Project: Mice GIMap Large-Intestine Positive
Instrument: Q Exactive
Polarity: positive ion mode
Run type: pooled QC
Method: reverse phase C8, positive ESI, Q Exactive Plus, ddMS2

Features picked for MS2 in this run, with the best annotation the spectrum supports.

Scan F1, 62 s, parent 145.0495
[145.0500,16%] = C6H9O4+ (precursor); [127.0391,23%] = C6H7O3+ loss of H2O; [122.0193,17%]; [121.9661,5%]; [116.9661,7%]; [99.0998,4%]; [99.0441,100%] = C5H7O2+ loss of CH2O2; [86.0964,4%]; [85.0285,14%] = C4H5O2+ loss of C2H4O2; [81.0334,13%] = C5H5O+ loss of CH2O2 + H2O; [71.0492,33%] = C4H7O+ loss of C2H2O3; [70.0652,5%]; [57.0338,8%] = C3H5O+ loss of C3H4O3; [55.0180,4%] = C3H3O+ loss of C3H6O3; [53.0390,9%] = C4H5+ loss of C2H4O4
Assignment: Composition C6H9O4+; not identified further.

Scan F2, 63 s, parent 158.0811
[158.0809,21%] = C7H12NO3+ (precursor); [140.0704,13%] = C7H10NO2+ loss of H2O; [125.0025,27%]; [116.0705,21%] = C5H10NO2+ loss of C2H2O; [112.1120,23%]; [112.0756,67%] = C6H10NO+ loss of CH2O2; [111.9683,16%]; [106.9919,37%]; [98.0600,12%] = C5H8NO+ loss of C2H4O2; [97.0076,21%]; [95.0492,4%] = C6H7O+ loss of CH5NO2; [84.0807,14%] = C5H10N+ loss of C2H2O3; [84.0443,10%] = C4H6NO+ loss of C3H6O2; [78.9970,15%]; [70.9418,4%]; [70.0652,100%] = C4H8N+ loss of C3H4O3; [69.0699,5%] = C5H9+ loss of C2H3NO3; [67.0543,4%] = C5H7+ loss of C2H5NO3; [56.0498,4%] = C3H6N+
Assignment: Composition C7H12NO3+; not identified further.

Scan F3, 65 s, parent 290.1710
[272.1604,12%] = C12H22N3O4+ loss of H2O; [201.1239,11%] = C9H17N2O3+ loss of C3H7NO2; [173.1284,39%] = C8H17N2O2+; [171.1130,10%] = C8H15N2O2+; [159.0763,13%] = C6H11N2O3+; [143.1179,34%] = C7H15N2O+; [132.1021,11%] = C6H14NO2+; [131.0816,12%] = C5H11N2O2+; [120.0808,9%] = C8H10N+; [120.0657,9%] = C4H10NO3+; [113.0708,8%] = C5H9N2O+; [110.0713,7%] = C5H8N3+; [96.0445,5%] = C5H6NO+; [87.0553,5%] = C3H7N2O+; [86.0964,100%] = C5H12N+; [86.0600,8%] = C4H8NO+; [85.0283,6%] = C4H5O2+; [84.0808,9%] = C5H10N+; [84.0444,12%] = C4H6NO+; [74.0601,21%] = C3H8NO+; [72.0808,11%] = C4H10N+; [70.0652,17%] = C4H8N+; [60.0447,15%] = C2H6NO+; [56.0497,6%] = C3H6N+
Assignment: C12H24N3O5+; most likely C12H23N3O5 as [M+H]+. No structure assigned.

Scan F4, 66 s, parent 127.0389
[127.0391,100%] = C6H7O3+ (precursor); [116.9661,3%]; [110.0236,11%]; [109.0648,1%]; [109.0395,3%]; [109.0284,11%] = C6H5O2+ loss of H2O; [99.0917,1%]; [99.0554,1%]; [99.0440,2%] = C5H7O2+ loss of CO; [98.9557,1%]; [85.9631,1%]; [85.0649,1%]; [85.0283,1%] = C4H5O2+ loss of C2H2O; [84.9599,1%]; [84.0807,1%]; [84.0444,4%]; [82.0651,1%]; [82.0288,1%]; [81.0699,3%]; [81.0445,1%]; [81.0335,8%] = C5H5O+ loss of CH2O2; [80.9450,1%]; [79.0543,1%]; [71.0492,3%] = C4H7O+ loss of C2O2; [69.0337,1%] = C4H5O+ loss of C2H2O2; [67.0543,1%]; [57.0701,1%]; [57.0339,1%] = C3H5O+ loss of C3H2O2; [56.0498,2%]; [55.0545,1%] = C4H7+ loss of C2O3; [55.0182,3%] = C3H3O+ loss of C3H4O2; [54.0343,1%]; [53.0389,3%] = C4H5+ loss of C2H2O3
Assignment: Composition C6H7O3+; not identified further.

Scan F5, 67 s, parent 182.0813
[182.0802,8%] = C9H12NO3+ (precursor); [165.0546,36%] = C9H9O3+ loss of NH3; [147.0441,17%] = C9H7O2+ loss of H2O + NH3; [137.0458,4%]; [136.0757,100%] = C8H10NO+ loss of CH2O2; [130.9818,7%]; [123.0440,48%] = C7H7O2+ loss of C2H5NO; [119.0492,33%] = C8H7O+ loss of CH5NO2; [95.0492,11%] = C6H7O+ loss of C3H5NO2; [91.0542,25%] = C7H7+ loss of C2H5NO3
Assignment: Putatively Tyrosine (C9H11NO3, [M+H]+): c1(CC(N)C(=O)O)ccc(O)cc1

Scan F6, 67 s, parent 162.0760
[162.0764,8%] = C6H12NO4+ (precursor); [145.0495,7%] = C6H9O4+ loss of NH3; [144.0445,12%]; [138.9858,5%]; [134.0601,13%]; [130.0499,23%] = C5H8NO3+ loss of CH4O; [116.9720,5%]; [116.0706,48%] = C5H10NO2+ loss of CH2O2; [116.0494,9%]; [114.9563,4%]; [84.9597,15%]; [84.0444,100%] = C4H6NO+ loss of C2H6O3; [56.0498,14%] = C3H6N+
Assignment: Tentative: Glutamic acid gamma methyl ester (C6H11NO4, [M+H]+), COC(=O)CCC(N)C(=O)O, or a close isomer.

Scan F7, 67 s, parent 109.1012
[109.1012,53%] = C8H13+ (precursor); [90.9033,12%]; [82.0650,4%]; [81.0699,37%] = C6H9+ loss of C2H4; [81.0335,45%]; [79.0543,10%] = C6H7+ loss of C2H6; [67.0544,100%] = C5H7+ loss of C3H6; [65.0387,6%] = C5H5+ loss of C3H8; [55.0546,7%] = C4H7+ loss of C4H6; [53.0390,22%] = C4H5+ loss of C4H8
Assignment: Composition C8H13+; not identified further. Possibly formed in the source.

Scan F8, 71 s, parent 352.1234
[334.1132,22%] = C13H20NO9+ loss of H2O; [316.1031,9%] = C13H18NO8+ loss of 2 H2O; [274.0920,100%] = C11H16NO7+ loss of C2H6O3; [256.0807,12%] = C11H14NO6+ loss of C2H8O4; [232.0818,11%] = C9H14NO6+; [214.0705,12%] = C9H12NO5+; [197.0443,18%]; [196.0606,16%]; [179.0339,20%] = C9H7O4+; [178.0495,10%] = C9H8NO3+; [172.0605,7%] = C7H10NO4+; [167.0337,25%] = C8H7O4+; [154.0496,8%] = C7H8NO3+; [151.0391,19%] = C8H7O3+; [150.0551,14%] = C8H8NO2+; [136.0396,9%] = C7H6NO2+; [130.0500,7%] = C5H8NO3+; [123.0439,12%] = C7H7O2+; [122.0599,9%] = C7H8NO+; [121.0283,58%] = C7H5O2+; [112.0391,15%] = C5H6NO2+; [110.0713,9%]; [110.0599,9%] = C6H8NO+; [103.0389,7%] = C4H7O3+; [96.0442,7%] = C5H6NO+; [95.0491,12%] = C6H7O+; [86.0964,8%]; [85.0283,9%] = C4H5O2+; [84.0807,15%]; [84.0444,21%] = C4H6NO+; [81.0333,7%] = C5H5O+; [72.0809,12%]; [70.0652,13%]; [68.0496,10%] = C4H6N+; [67.0543,8%] = C5H7+; [60.0447,24%] = C2H6NO+
Assignment: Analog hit: Aceneuramic acid | CC(=O)NC(C(O)CC(=O)C(=O)O)C(O)C(O)C(O)CO | [M+H]+ | delta +42.0106 | +C2H2O. That gives C13H21NO10 ([M+H]+). Treat the relationship as a lead only.

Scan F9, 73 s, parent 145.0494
[145.0497,15%] = C6H9O4+ (precursor); [127.0389,18%] = C6H7O3+ loss of H2O; [122.0193,13%]; [116.9663,10%]; [99.0441,100%] = C5H7O2+ loss of CH2O2; [97.0076,5%]; [85.0284,13%] = C4H5O2+ loss of C2H4O2; [84.9597,5%]; [81.0335,10%] = C5H5O+ loss of CH2O2 + H2O; [71.0493,36%] = C4H7O+ loss of C2H2O3; [57.0338,6%] = C3H5O+ loss of C3H4O3; [56.9650,4%]; [53.0389,10%] = C4H5+ loss of C2H4O4
Assignment: Composition C6H9O4+; not identified further.

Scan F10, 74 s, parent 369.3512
[369.3509,100%] = C27H45+ (precursor); [287.2728,6%] = C21H35+ loss of C6H10; [259.2410,7%] = C19H31+; [257.2254,5%] = C19H29+; [243.2104,7%] = C18H27+; [215.1795,9%] = C16H23+; [203.1797,7%] = C15H23+; [189.1637,7%] = C14H21+; [175.1481,16%] = C13H19+; [161.1324,41%] = C12H17+; [159.1169,6%] = C12H15+; [149.1325,18%] = C11H17+; [147.1168,56%] = C11H15+; [135.1168,30%] = C10H15+; [133.1011,21%] = C10H13+; [123.1169,15%] = C9H15+; [121.1011,17%] = C9H13+; [119.0855,22%] = C9H11+; [111.1165,7%] = C8H15+; [109.1012,42%] = C8H13+; [107.0855,19%] = C8H11+; [105.0699,27%] = C8H9+; [97.1012,10%] = C7H13+; [95.0855,51%] = C7H11+; [93.0699,20%] = C7H9+; [91.0543,11%] = C7H7+; [84.0807,7%]; [83.0855,21%] = C6H11+; [81.0699,46%] = C6H9+; [79.0542,14%] = C6H7+; [71.0857,10%] = C5H11+; [70.0652,16%]; [69.0700,23%] = C5H9+; [67.0543,25%] = C5H7+; [57.0702,14%] = C4H9+; [55.0546,15%] = C4H7+
Assignment: Level 4: C27H45+.

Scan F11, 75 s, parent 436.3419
[167.0342,11%] = C8H7O4+; [149.0234,100%] = C8H5O3+; [84.0807,8%]; [84.0444,5%]; [71.0855,14%] = C5H11+; [70.0653,9%]; [57.0700,10%] = C4H9+
Assignment: C26H46NO4+; most likely C26H42O4 as [M+NH4]+. No structure assigned. Class: Benzene and substituted derivatives.

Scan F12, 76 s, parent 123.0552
[123.0552,100%] = C6H7N2O+ (precursor); [106.0288,2%] = C6H4NO+ loss of NH3; [96.0443,7%] = C5H6NO+ loss of HCN; [95.0491,13%]; [81.0699,1%]; [80.0495,23%] = C5H6N+ loss of HNCO; [67.0544,1%]; [53.0389,1%] = C4H5+ loss of C2H2N2O
Assignment: Level 3: C6H6N2O | [M+H]+ | Nicotinamide or isomer | NC(=O)c1cccnc1 The isomer Isonicotinamide (NC(=O)c1ccncc1) fits about as well. (Organoheterocyclic compounds > Pyridines and derivatives)

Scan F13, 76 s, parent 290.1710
[272.1607,22%] = C12H22N3O4+ loss of H2O; [233.1497,5%] = C10H21N2O4+ loss of C2H3NO; [203.1393,4%] = C9H19N2O3+ loss of C3H5NO2; [201.1234,5%] = C9H17N2O3+ loss of C3H7NO2; [173.1282,8%] = C8H17N2O2+; [159.0763,75%] = C6H11N2O3+; [143.1179,9%] = C7H15N2O+; [141.0659,10%] = C6H9N2O2+; [132.1019,47%] = C6H14NO2+; [131.0815,88%] = C5H11N2O2+; [120.0809,7%] = C8H10N+; [113.0709,35%] = C5H9N2O+; [110.0714,5%] = C5H8N3+; [96.0444,21%] = C5H6NO+; [87.0554,6%] = C3H7N2O+; [86.0964,100%] = C5H12N+; [86.0600,47%] = C4H8NO+; [84.0809,8%] = C5H10N+; [84.0443,11%] = C4H6NO+; [74.0601,77%] = C3H8NO+; [72.0807,9%] = C4H10N+; [70.0652,10%] = C4H8N+; [69.0448,14%] = C3H5N2+; [60.0447,16%] = C2H6NO+; [58.0653,8%] = C3H8N+; [56.0498,10%] = C3H6N+
Assignment: C12H24N3O5+; most likely C12H23N3O5 as [M+H]+. No structure assigned. Class: Carboxylic acids and derivatives.
Structure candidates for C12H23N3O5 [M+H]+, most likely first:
Gly-Thr-Leu, CC(C)CC(NC(=O)C(NC(=O)CN)C(C)O)C(=O)O: 0.15
Gly-Thr-Ile, CCC(C)C(NC(=O)C(NC(=O)CN)C(C)O)C(=O)O: 0.03
none of these: 0.82

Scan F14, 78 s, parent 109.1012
[109.1011,54%] = C8H13+ (precursor); [90.9033,8%]; [82.0650,6%]; [81.0699,32%] = C6H9+ loss of C2H4; [81.0335,46%]; [79.0542,12%] = C6H7+ loss of C2H6; [67.0543,100%] = C5H7+ loss of C3H6; [65.0386,5%] = C5H5+ loss of C3H8; [55.0546,7%] = C4H7+ loss of C4H6; [53.0389,21%] = C4H5+ loss of C4H8
Assignment: Composition C8H13+; not identified further.

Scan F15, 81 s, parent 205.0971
[188.0705,100%] = C11H10NO2+ loss of NH3; [170.0599,8%] = C11H8NO+ loss of H2O + NH3; [159.0916,11%] = C10H11N2+ tryptophan immonium; [146.0599,96%] = C9H8NO+ loss of C2H5NO; [144.0808,20%] = C10H10N+ loss of CH3NO2; [143.0729,6%]; [142.0650,4%] = C10H8N+ loss of CH5NO2; [132.0807,11%] = C9H10N+ (*Cc1c[nH]c2ccccc12); [118.0650,39%] = C8H8N+ (*c1c[nH]c2ccccc12)
Assignment: [M+H]+ of Tryptophan (C11H12N2O2); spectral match. c1ccc2[nH]cc(CC(N)C(=O)O)c2c1

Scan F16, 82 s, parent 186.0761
[186.0775,42%] = C8H12NO4+ (precursor); [169.0609,13%]; [168.1020,12%]; [168.0655,27%] = C8H10NO3+ loss of H2O; [144.0655,43%] = C6H10NO3+ loss of C2H2O; [141.0660,15%]; [140.1440,24%]; [140.1069,21%]; [140.0705,65%] = C7H10NO2+ loss of CH2O2; [138.0551,38%] = C7H8NO2+ loss of CH4O2; [126.0913,11%]; [126.0550,100%] = C6H8NO2+ loss of C2H4O2; [114.0550,19%] = C5H8NO2+ loss of C3H4O2; [112.0756,27%] = C6H10NO+ loss of C2H2O3; [109.0288,9%] = C6H5O2+ loss of C2H7NO2; [100.0392,24%] = C4H6NO2+ loss of C4H6O2; [99.0555,10%]; [98.0601,31%] = C5H8NO+ loss of C3H4O3; [97.0284,14%] = C5H5O2+ loss of C3H7NO2; [96.0444,20%] = C5H6NO+ loss of C3H6O3; [86.0964,18%] = C5H12N+ loss of C3O4; [85.0285,23%] = C4H5O2+; [84.9596,15%]; [84.0808,30%] = C5H10N+; [84.0444,89%] = C4H6NO+; [81.0699,10%] = C6H9+; [72.0808,20%] = C4H10N+; [70.0652,40%] = C4H8N+; [69.0699,40%] = C5H9+; [69.0335,9%] = C4H5O+; [67.0544,14%] = C5H7+; [60.0448,21%] = C2H6NO+; [57.0337,10%] = C3H5O+; [56.9649,12%]; [56.0497,10%] = C3H6N+; [55.0545,14%] = C4H7+
Assignment: Composition C8H12NO4+; not identified further.
Structure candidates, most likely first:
CC(=O)NC1C2OCC(O2)C(O)C1O as [M+H-H2O]+: 0.08
N-Acetyl-D-Mannosamine, CC(=O)NC(C=O)C(O)C(O)C(O)CO as [M+H-2H2O]+: 0.03
none of these: 0.89

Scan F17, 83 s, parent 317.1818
[317.1832,12%] = C13H25N4O5+ (precursor); [300.1566,10%]; [254.1498,31%] = C12H20N3O3+ loss of CH5NO2; [246.1458,9%]; [212.0921,11%] = C10H14NO4+; [203.1395,11%] = C9H19N2O3+; [186.0873,85%] = C7H12N3O3+; [169.0608,30%] = C7H9N2O3+; [166.0865,12%] = C9H12NO2+; [158.0925,29%] = C6H12N3O2+; [147.1132,11%] = C6H15N2O2+; [141.1025,10%] = C7H13N2O+; [141.0660,47%] = C6H9N2O2+; [132.1020,19%] = C6H14NO2+; [130.0864,10%] = C6H12NO2+; [129.1020,18%] = C6H13N2O+; [124.0394,15%] = C6H6NO2+; [113.0711,12%] = C5H9N2O+; [110.0715,9%] = C5H8N3+; [110.0237,10%] = C5H4NO2+; [102.0551,11%] = C4H8NO2+; [99.0552,17%] = C4H7N2O+; [96.0443,9%] = C5H6NO+; [88.0393,17%] = C3H6NO2+; [87.0553,24%] = C3H7N2O+; [86.0965,100%] = C5H12N+; [84.0808,53%] = C5H10N+; [84.0444,36%] = C4H6NO+; [75.0554,9%] = C2H7N2O+; [75.0441,10%] = C3H7O2+; [74.0601,10%] = C3H8NO+; [72.0809,22%] = C4H10N+; [70.0653,48%] = C4H8N+; [70.0288,13%] = C3H4NO+; [69.0700,15%] = C5H9+; [57.0338,13%] = C3H5O+
Assignment: C13H25N4O5+; most likely C13H24N4O5 as [M+H]+. No structure assigned.

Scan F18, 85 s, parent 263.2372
[263.2370,100%] = C18H31O+ (precursor); [245.2263,47%] = C18H29+ loss of H2O; [175.1482,6%] = C13H19+ loss of C5H12O; [163.1481,8%] = C12H19+; [161.1323,13%] = C12H17+; [149.1325,9%] = C11H17+; [147.1168,14%] = C11H15+; [136.0754,7%]; [135.1167,13%] = C10H15+; [133.1011,22%] = C10H13+; [123.1166,16%] = C9H15+; [121.1010,18%] = C9H13+; [120.0807,7%]; [119.0856,18%] = C9H11+; [110.0714,14%]; [109.1012,34%] = C8H13+; [107.0855,18%] = C8H11+; [105.0700,17%] = C8H9+; [104.1071,19%]; [97.0649,8%] = C6H9O+; [95.0855,65%] = C7H11+; [93.0699,24%] = C7H9+; [91.0542,23%] = C7H7+; [86.0966,11%]; [85.0646,6%] = C5H9O+; [84.0808,18%]; [84.0444,10%]; [83.0854,12%] = C6H11+; [81.0699,72%] = C6H9+; [79.0543,22%] = C6H7+; [72.0809,12%]; [70.0652,20%]; [69.0699,17%] = C5H9+; [67.0544,61%] = C5H7+; [57.0702,16%] = C4H9+; [55.0546,17%] = C4H7+
Assignment: The ion is best explained as C18H31O+.
